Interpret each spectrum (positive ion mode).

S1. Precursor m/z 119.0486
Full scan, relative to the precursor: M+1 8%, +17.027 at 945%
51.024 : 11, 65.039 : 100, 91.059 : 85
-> The ion is C8H7O+. May be an in-source fragment. Retention time: 3.8 min.
Peaks: 51.024: C4H3+ loss of C4H4O; 65.039: C5H5+ loss of C3H2O

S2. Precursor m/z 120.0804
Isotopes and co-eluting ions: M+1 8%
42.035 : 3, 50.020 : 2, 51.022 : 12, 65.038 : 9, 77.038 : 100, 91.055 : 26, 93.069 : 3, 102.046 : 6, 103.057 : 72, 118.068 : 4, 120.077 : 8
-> The ion is C8H10N+. Likely class: Benzene and substituted derivatives. Retention time: 4.1 min.
Peaks: 51.022: C4H3+ loss of C4H7N; 65.038: C5H5+ loss of C3H5N; 77.038: C6H5+ loss of C2H5N; 91.055: C7H7+ loss of CH3N

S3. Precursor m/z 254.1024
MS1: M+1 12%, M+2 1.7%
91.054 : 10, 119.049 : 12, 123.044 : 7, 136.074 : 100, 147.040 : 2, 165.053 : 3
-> The ion is C12H16NO5+. Likely class: Carboxylic acids and derivatives. Retention time: 3.8 min.
Peaks: 91.054: C7H7+; 119.049: C8H7O+; 123.044: C7H7O2+

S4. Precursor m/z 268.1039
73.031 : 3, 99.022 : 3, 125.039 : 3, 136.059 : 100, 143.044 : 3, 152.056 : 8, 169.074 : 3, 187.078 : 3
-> Tentative: Adenosine (C10H13N5O4, [M+H]+), c1nc(N)c2ncn(C3OC(CO)C(O)C3O)c2n1, or a close isomer. (Nucleosides, nucleotides, and analogues > Purine nucleosides). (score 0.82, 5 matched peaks). Retention time: 3.8 min.
Peaks: 136.059: C4H10NO4+

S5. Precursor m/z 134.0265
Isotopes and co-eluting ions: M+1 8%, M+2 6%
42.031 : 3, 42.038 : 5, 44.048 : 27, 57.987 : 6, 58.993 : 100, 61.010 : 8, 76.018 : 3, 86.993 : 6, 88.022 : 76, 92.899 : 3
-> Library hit: Thiazolidine-4-carboxylic acid; C4H7NO2S; [M+H]+; O=C(O)C1CSCN1. Compound class: Organic acids and derivatives > Carboxylic acids and derivatives. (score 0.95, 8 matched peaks). Retention time: 3.9 min.
Peaks: 44.048: C2H6N+ loss of C2H2O2S; 61.010: C2H5S+ loss of C2H3NO2; 88.022: C3H6NS+ loss of CH2O2

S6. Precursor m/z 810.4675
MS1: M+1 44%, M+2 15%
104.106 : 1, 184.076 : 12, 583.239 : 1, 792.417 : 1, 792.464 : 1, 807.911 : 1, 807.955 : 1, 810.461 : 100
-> Unknown. Retention time: 3.9 min.

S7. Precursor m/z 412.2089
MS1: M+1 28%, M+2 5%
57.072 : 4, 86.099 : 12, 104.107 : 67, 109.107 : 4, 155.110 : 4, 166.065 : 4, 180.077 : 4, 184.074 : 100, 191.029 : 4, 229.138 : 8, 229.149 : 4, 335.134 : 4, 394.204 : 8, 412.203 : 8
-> Ion C17H35NO8P+, likely [M+H]+ of C17H34NO8P; structure open. Likely class: Glycerophospholipids. Retention time: 3.9 min.
Peaks: 104.107: C5H14NO+; 166.065: C12H8N+; 180.077: C6H15NO3P+

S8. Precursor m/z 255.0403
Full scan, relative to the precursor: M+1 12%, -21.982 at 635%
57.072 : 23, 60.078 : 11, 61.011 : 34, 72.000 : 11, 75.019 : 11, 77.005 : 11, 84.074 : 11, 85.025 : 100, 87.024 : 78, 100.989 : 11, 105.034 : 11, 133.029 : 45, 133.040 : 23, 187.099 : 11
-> The ion is C8H12N2NaO4S+. Likely class: Carboxylic acids and derivatives. This ion alone may not settle the call. Retention time: 3.9 min.
Peaks: 61.011: C2H5S+; 77.005: C2H5OS+; 85.025: C2H6NaO2+; 105.034: C7H5O+; 133.029: C8H5O2+; 133.040: C7H5N2O+

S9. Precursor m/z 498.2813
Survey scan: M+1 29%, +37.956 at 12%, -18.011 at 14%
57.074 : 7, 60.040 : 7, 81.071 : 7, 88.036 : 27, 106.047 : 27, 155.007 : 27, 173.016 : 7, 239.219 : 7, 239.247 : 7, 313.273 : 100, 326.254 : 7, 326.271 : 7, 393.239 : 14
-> The ion is C22H45NO9P+. Likely class: Glycerophospholipids. Retention time: 4.0 min.
Peaks: 81.071: C6H9+; 313.273: C19H37O3+; 326.271: C19H36NO3+; 393.239: C19H38O6P+

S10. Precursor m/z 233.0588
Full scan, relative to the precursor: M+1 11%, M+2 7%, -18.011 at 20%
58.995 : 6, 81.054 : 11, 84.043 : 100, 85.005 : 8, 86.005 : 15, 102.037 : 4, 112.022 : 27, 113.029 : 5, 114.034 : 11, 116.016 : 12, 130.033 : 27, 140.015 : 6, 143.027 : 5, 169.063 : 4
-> The ion is C8H13N2O4S+. Likely class: Carboxylic acids and derivatives. Retention time: 3.7 min.
Peaks: 58.995: C2H3S+; 84.043: C4H6NO+; 86.005: C3H4NS+; 112.022: C5H6NS+; 116.016: C4H6NOS+; 130.033: C5H8NOS+; 140.015: C6H6NOS+ loss of C2H7NO3; 143.027: C5H7N2OS+ loss of C3H6O3

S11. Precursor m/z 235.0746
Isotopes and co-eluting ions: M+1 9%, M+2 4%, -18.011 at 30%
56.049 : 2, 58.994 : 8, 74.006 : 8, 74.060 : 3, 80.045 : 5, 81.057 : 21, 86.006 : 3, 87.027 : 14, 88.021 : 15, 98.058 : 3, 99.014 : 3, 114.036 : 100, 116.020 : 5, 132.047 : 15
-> Ion C8H15N2O4S+, likely [M+H]+ of C8H14N2O4S; structure open. Likely class: Carboxylic acids and derivatives. Retention time: 4.0 min.
Peaks: 58.994: C2H3S+; 74.006: C2H4NS+; 87.027: C4H7S+; 88.021: C3H6NS+; 114.036: C5H8NS+; 132.047: C5H10NOS+

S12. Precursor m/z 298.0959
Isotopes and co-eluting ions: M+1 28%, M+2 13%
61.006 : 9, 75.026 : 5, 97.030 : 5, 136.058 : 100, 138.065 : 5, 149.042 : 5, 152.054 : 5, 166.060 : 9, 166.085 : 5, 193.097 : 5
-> [M+H]+ of C11H15N5O3S: 5'-methylthioadenosine, CSCC1OC(n2cnc3c(N)ncnc32)C(O)C1O, or an isomer much like it. Likely class: 5'-deoxyribonucleosides. Retention time: 3.8 min.
Structure candidates for C11H15N5O3S [M+H]+, most likely first: 5'-methylthioadenosine, CSCC1OC(n2cnc3c(N)ncnc32)C(O)C1O, p=46%; something else, p=54%
Peaks: 75.026: C3H7S+; 152.054: C8H10NS+; 166.060: C7H8N3O2+; 166.085: C9H12NO2+; 193.097: C10H13N2O2+

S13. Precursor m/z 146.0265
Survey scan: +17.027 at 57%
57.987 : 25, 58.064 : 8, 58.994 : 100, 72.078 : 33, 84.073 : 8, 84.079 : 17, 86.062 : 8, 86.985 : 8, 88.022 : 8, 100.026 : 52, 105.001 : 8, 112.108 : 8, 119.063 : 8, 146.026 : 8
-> The ion is C5H8NO2S+. Retention time: 3.9 min.
Peaks: 58.064: C3H8N+ loss of C2O2S; 58.994: C2H3S+ loss of C3H5NO2; 88.022: C3H6NS+ loss of C2H2O2; 105.001: C3H5O2S+ loss of C2H3N; 146.026: precursor

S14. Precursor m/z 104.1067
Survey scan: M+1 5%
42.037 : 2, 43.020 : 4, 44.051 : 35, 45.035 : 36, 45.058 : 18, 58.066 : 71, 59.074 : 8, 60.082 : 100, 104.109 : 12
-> Putatively Choline (C5H14NO, [M]+): C[N+](C)(C)CCO Stereochemistry is not determined. (Organic nitrogen compounds > Organonitrogen compounds). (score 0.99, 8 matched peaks). Retention time: 4.2 min.
Peaks: 58.066: C3H8N+ dimethyliminium; 60.082: C3H10N+ protonated trimethylamine

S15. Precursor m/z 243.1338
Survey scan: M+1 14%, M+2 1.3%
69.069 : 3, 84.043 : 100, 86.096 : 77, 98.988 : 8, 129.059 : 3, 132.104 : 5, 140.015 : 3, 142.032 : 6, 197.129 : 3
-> The ion is C11H19N2O4+. Likely class: Carboxylic acids and derivatives. Retention time: 3.8 min.
Peaks: 84.043: C4H6NO+; 86.096: C5H12N+

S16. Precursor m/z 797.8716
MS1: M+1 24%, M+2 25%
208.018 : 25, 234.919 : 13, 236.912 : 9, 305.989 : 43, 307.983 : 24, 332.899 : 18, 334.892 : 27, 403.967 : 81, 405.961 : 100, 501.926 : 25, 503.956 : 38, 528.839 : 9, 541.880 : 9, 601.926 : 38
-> No confident match or formula. Retention time: 4.2 min.

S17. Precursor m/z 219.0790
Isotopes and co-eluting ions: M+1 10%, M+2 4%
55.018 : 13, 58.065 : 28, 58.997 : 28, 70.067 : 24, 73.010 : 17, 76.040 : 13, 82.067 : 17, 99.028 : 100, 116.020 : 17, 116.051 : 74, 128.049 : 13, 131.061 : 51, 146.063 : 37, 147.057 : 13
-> Ion C8H15N2O3S+, likely [M+H]+ of C8H14N2O3S; structure open. Likely class: Carboxylic acids and derivatives. Retention time: 3.7 min.
Structure candidates for C8H14N2O3S [M+H]+, most likely first: CC1(C)NC(C(=O)NCC(=O)O)CS1 (in silico), p=11%; CCC1NC(C(=O)NCC(=O)O)CS1 (in silico), p=6%; C=CCSCC(N)C(=O)NCC(=O)O (in silico), p=3%; something else, p=80%
Peaks: 55.018: C3H3O+; 58.065: C3H8N+; 73.010: C3H5S+; 76.040: C2H6NO2+; 99.028: C5H7S+; 116.051: C8H6N+; 131.061: C8H7N2+ loss of H8O3S; 146.063: C6H12NOS+ loss of C2H3NO2

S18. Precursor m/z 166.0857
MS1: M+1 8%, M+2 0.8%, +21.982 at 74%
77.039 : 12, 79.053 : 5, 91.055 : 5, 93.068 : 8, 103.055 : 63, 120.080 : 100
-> Level 2: Phenylalanine | C9H11NO2 | [M+H]+ | C(N)(Cc1ccccc1)C(=O)O. Class: Carboxylic acids and derivatives. Retention time: 4.1 min.
Peaks: 77.039: C6H5+ phenyl; 79.053: C6H7+ loss of C3H5NO2; 91.055: C7H7+ benzyl/tropylium; 103.055: C8H7+ loss of CH5NO2; 120.080: C8H10N+ phenylalanine immonium

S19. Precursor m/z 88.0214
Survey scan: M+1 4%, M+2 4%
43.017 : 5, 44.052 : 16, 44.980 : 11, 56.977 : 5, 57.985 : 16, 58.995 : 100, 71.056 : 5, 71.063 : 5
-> The ion is C3H6NS+. May be an in-source fragment. Retention time: 3.9 min.
Peaks: 44.980: CHS+ loss of C2H5N; 58.995: C2H3S+ loss of CH3N

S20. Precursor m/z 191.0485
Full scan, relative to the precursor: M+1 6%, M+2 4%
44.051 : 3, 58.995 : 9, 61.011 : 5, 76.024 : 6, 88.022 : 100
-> The ion is C6H11N2O3S+. Likely class: Carboxylic acids and derivatives. Retention time: 3.9 min.
Peaks: 58.995: C2H3S+; 61.011: C2H5S+; 88.022: C3H6NS+

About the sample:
Source: Homo sapiens
MS platform: ABI Sciex 6600 TripleTOF
Material: Cultured cells
Genotype: circLARP2 knockout
Strain: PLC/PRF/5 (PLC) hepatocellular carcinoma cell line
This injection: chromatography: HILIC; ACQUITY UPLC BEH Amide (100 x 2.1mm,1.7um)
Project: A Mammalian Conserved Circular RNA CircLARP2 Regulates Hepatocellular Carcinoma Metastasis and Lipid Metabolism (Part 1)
